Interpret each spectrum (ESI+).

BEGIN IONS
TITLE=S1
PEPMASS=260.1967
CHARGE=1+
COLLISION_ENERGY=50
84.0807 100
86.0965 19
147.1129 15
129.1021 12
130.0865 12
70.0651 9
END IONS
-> Level 2: H-Lys-Leu-OH | C12H25N3O3 | [M+H]+ | CC(C)CC(NC(=O)C(N)CCCCN)C(=O)O Could also be Lysyl-Isoleucine (CCC(C)C(NC(=O)C(N)CCCCN)C(=O)O). Retention time: 816 s.
Assigned peaks: 147.1129 = C6H15N2O2+ (loss of C6H11NO) | 130.0865 = C6H12NO2+ (loss of C6H14N2O) | 129.1021 = C6H13N2O+ (loss of C6H13NO2) | 86.0965 = C5H12N+ (loss of C7H14N2O3) | 84.0807 = C5H10N+ (loss of C7H16N2O3)

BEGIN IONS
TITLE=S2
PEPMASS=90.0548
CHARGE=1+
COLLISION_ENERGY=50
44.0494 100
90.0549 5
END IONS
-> Composition C3H8NO2+; not identified further. Retention time: 816 s.
Chance of each structure for C3H7NO2 [M+H]+: Alanine, CC(N)C(=O)O 5% | beta-Alanine, NCCC(=O)O 4% | Sarcosine, CNCC(=O)O 4% | something else 87%
Assigned peaks: 90.0549 = precursor | 44.0494 = C2H6N+ (loss of CH2O2)

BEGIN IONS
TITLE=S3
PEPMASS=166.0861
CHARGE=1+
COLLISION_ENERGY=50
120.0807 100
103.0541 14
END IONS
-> C9H11NO2, seen as [M+H]+. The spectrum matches Phenylalanine, NC(Cc1ccccc1)C(=O)O (MSI level 2). Regioisomers cannot be ruled out by MS2. Retention time: 816 s.
Assigned peaks: 120.0807 = C8H10N+ (loss of CH2O2) | 103.0541 = C8H7+ (loss of CH5NO2)

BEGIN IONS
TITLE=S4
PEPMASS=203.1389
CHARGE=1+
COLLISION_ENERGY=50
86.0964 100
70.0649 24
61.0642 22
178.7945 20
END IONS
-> Composition C9H19N2O3+; not identified further. Retention time: 816 s.
Chance of each structure for C9H18N2O3 [M+H]+: Leu-ala, CC(C)CC(N)C(=O)NC(C)C(=O)O 7% | Ala-Ile, CCC(C)C(NC(=O)C(C)N)C(=O)O 3% | something else 90%
Assigned peaks: 86.0964 = C5H12N+ (loss of C4H7NO3) | 70.0649 = C4H8N+ (loss of C5H11NO3) | 61.0642 = C3H9O+ (loss of C6H10N2O2)

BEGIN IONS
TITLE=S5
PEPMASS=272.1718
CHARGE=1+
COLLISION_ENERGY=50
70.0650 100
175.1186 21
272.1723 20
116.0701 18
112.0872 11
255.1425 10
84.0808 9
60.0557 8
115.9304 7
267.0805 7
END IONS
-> Likely formula C11H21N5O3 ([M+H]+, ion C11H22N5O3+). Likely class: Carboxylic acids and derivatives. Retention time: 816 s.
Chance of each structure for C11H21N5O3 [M+H]+: NC(N)=NCCCC(N)C(=O)N1CCCC1C(=O)O 40% | Prolylarginine, N=C(N)NCCCC(NC(=O)C1CCCN1)C(=O)O 7% | something else 53%
Assigned peaks: 272.1723 = precursor | 175.1186 = C6H15N4O2+ (loss of C5H7NO) | 116.0701 = C5H10NO2+ (loss of C6H12N4O) | 112.0872 = C5H10N3+ (loss of C6H12N2O3) | 84.0808 = C5H10N+ (loss of C6H12N4O3) | 70.0650 = C4H8N+

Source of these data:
Species: Escherichia coli
Instrument: Thermo Orbitrap Exploris 240
Material: culture supernatant
Strain: clinical isolate
Treatment: untreated growth control
Time: 4 h
Data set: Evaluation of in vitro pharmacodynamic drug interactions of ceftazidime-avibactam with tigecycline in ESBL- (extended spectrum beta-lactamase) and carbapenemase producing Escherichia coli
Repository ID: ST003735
